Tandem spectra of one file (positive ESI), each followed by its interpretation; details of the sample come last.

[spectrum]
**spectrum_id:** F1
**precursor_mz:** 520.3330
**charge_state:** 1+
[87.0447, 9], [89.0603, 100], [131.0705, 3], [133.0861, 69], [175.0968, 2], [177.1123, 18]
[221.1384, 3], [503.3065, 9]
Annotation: Level 2: undecaethylene glycol | C22H46O12 | [M+NH4]+ | OCCOCCOCCOCCOCCOCCOCCOCCOCCOCCOCCO. (Organooxygen compounds). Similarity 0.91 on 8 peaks. It comes off at 4.2 min.
Peak assignments: 87.0447 C4H7O2+; 89.0603 C4H9O2+ (*CCOCCO); 131.0705 C6H11O3+; 133.0861 C6H13O3+ (*CCOCCOCCO); 175.0968 C8H15O4+; 177.1123 C8H17O4+ (*CCOCCOCCOCCO); 221.1384 C10H21O5+ (*CCOCCOCCOCCOCCO); 503.3065 C22H47O12+ loss of NH3

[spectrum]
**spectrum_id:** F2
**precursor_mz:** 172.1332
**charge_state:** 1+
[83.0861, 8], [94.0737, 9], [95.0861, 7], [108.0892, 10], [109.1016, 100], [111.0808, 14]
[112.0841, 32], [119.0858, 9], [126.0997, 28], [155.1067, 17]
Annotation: C9H18NO2+; most likely C9H14O2 as [M+NH4]+. No structure assigned. Confidence 0.96. It comes off at 4.3 min.
Peak assignments: 83.0861 C6H11+ loss of C3H7NO2; 95.0861 C7H11+ loss of C2H7NO2; 109.1016 C8H13+ loss of CH5NO2; 111.0808 C7H11O+ loss of C2H7NO; 119.0858 C9H11+ loss of 2 H2O + NH3; 155.1067 C9H15O2+ loss of NH3

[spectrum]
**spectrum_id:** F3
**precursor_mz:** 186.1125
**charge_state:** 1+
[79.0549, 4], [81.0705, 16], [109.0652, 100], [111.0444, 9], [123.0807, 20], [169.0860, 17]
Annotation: The ion is C9H16NO3+. Confidence 1.00. It comes off at 3.9 min.
Peak assignments: 81.0705 C6H9+; 109.0652 C7H9O+ loss of C2H7NO2; 111.0444 C6H7O2+ loss of C3H9NO; 169.0860 C9H13O3+ loss of NH3

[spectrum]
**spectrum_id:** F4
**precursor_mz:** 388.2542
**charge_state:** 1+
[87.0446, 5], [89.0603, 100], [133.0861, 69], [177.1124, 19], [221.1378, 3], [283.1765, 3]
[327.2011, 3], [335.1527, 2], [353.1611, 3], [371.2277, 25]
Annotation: Octaethylene glycol, OCCOCCOCCOCCOCCOCCOCCOCCO; C16H34O9, [M+NH4]+. No standard was run. Confidence 0.90. It comes off at 3.6 min.
Peak assignments: 87.0446 C4H7O2+; 89.0603 C4H9O2+ (*CCOCCO); 133.0861 C6H13O3+ (*CCOCCOCCO); 177.1124 C8H17O4+ (*CCOCCOCCOCCO)
Structure candidates for C16H34O9 [M+NH4]+, most likely first: Octaethylene glycol, OCCOCCOCCOCCOCCOCCOCCOCCO (0.90); something else (0.10)

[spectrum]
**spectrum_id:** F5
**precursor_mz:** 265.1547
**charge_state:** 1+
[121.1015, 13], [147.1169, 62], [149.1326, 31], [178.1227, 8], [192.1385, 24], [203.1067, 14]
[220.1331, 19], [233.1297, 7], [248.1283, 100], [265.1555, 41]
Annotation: The ion is C14H21N2O3+. Confidence 0.99. It comes off at 4.3 min.
Peak assignments: 147.1169 C11H15+; 149.1326 C11H17+; 178.1227 C11H16NO+ loss of C3H5NO2; 192.1385 C12H18NO+ loss of C2H3NO2; 203.1067 C13H15O2+ loss of CH6N2O; 220.1331 C13H18NO2+ loss of CH3NO; 233.1297 C13H17N2O2+ loss of CH4O; 248.1283 C14H18NO3+ loss of NH3; 265.1555 C14H21N2O3+ (precursor)

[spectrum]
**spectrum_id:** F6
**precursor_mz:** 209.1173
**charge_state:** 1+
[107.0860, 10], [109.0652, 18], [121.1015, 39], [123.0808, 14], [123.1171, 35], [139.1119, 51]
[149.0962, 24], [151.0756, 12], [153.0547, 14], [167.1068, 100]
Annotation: The ion is C12H17O3+. Confidence 1.00. It comes off at 4.2 min.
Peak assignments: 107.0860 C8H11+; 109.0652 C7H9O+; 123.1171 C9H15+ loss of C3H2O3; 139.1119 C9H15O+ loss of C3H2O2; 149.0962 C10H13O+ loss of C2H4O2; 151.0756 C9H11O2+ loss of C3H6O; 153.0547 C8H9O3+ loss of C4H8; 167.1068 C10H15O2+ loss of C2H2O

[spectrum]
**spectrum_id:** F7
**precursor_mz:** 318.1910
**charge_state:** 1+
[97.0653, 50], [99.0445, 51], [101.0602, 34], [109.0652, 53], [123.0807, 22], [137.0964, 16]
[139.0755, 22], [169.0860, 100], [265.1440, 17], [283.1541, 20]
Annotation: C15H28NO6+; most likely C15H24O6 as [M+NH4]+. No structure assigned. Confidence 0.95. It comes off at 4.2 min.
Peak assignments: 97.0653 C6H9O+; 99.0445 C5H7O2+; 101.0602 C5H9O2+; 109.0652 C7H9O+; 139.0755 C8H11O2+; 169.0860 C9H13O3+; 265.1440 C15H21O4+ loss of 2 H2O + NH3; 283.1541 C15H23O5+ loss of H2O + NH3

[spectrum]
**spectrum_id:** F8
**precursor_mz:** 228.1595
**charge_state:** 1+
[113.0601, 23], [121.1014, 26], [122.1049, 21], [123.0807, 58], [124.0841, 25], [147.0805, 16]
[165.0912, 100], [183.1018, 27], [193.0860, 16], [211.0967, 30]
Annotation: The ion is C12H22NO3+. Confidence 0.91. It comes off at 4.3 min.
Peak assignments: 113.0601 C6H9O2+; 147.0805 C10H11O+ loss of C2H11NO2; 165.0912 C10H13O2+ loss of C2H9NO; 183.1018 C10H15O3+ loss of C2H7N

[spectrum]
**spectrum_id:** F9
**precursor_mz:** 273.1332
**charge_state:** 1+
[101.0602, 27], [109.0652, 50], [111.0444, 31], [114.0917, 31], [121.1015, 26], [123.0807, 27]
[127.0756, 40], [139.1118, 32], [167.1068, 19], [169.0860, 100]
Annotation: C13H21O6+; most likely C13H20O6 as [M+H]+. No structure assigned. Confidence 0.90. It comes off at 3.9 min.
Peak assignments: 101.0602 C5H9O2+; 109.0652 C7H9O+; 111.0444 C6H7O2+; 127.0756 C7H11O2+; 139.1118 C9H15O+; 167.1068 C10H15O2+; 169.0860 C9H13O3+

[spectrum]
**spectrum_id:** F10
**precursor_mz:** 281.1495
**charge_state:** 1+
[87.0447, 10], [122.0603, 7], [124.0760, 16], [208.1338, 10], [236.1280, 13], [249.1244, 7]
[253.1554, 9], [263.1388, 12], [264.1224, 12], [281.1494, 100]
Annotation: The ion is C14H21N2O4+. Confidence 0.91. It comes off at 3.7 min.
Peak assignments: 87.0447 C4H7O2+; 122.0603 C7H8NO+; 124.0760 C7H10NO+; 208.1338 C12H18NO2+ loss of C2H3NO2; 236.1280 C13H18NO3+ loss of CH3NO; 249.1244 C13H17N2O3+ loss of CH4O; 253.1554 C13H21N2O3+ loss of CO; 281.1494 C14H21N2O4+ (precursor)

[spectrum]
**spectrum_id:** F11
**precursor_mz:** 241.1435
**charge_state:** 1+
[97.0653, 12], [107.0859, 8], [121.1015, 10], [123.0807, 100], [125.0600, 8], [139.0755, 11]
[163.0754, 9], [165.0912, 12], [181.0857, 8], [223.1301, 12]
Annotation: The ion is C13H21O4+. Confidence 1.00. It comes off at 3.9 min.
Peak assignments: 97.0653 C6H9O+; 107.0859 C8H11+; 125.0600 C7H9O2+; 139.0755 C8H11O2+; 163.0754 C10H11O2+ loss of C3H10O2; 165.0912 C10H13O2+ loss of C3H8O2; 181.0857 C10H13O3+ loss of C3H8O

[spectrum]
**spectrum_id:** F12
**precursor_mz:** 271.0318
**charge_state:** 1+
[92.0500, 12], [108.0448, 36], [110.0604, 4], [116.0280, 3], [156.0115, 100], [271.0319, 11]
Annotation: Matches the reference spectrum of sulfamethizole. Formula C9H10N4O2S2, ion [M+H]+, structure Cc1nnc(NS(=O)(=O)c2ccc(N)cc2)s1. Class: Benzenoids > Benzene and substituted derivatives. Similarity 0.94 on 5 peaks. It comes off at 4.2 min.
Peak assignments: 92.0500 C6H6N+ (*c1ccc(N)cc1); 108.0448 C6H6NO+; 110.0604 C6H8NO+; 116.0280 C3H6N3S+; 156.0115 C6H6NO2S+ (*S(=O)(=O)c1ccc(N)cc1); 271.0319 C9H11N4O2S2+ (precursor)

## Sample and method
Source given for the study: environmental samples
Acquired on: Q Exactive
Study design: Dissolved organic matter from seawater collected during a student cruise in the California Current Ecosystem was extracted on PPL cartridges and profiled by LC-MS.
Extract: solid-phase extraction, PPL cartridge
Material: seawater dissolved organic matter
Setting: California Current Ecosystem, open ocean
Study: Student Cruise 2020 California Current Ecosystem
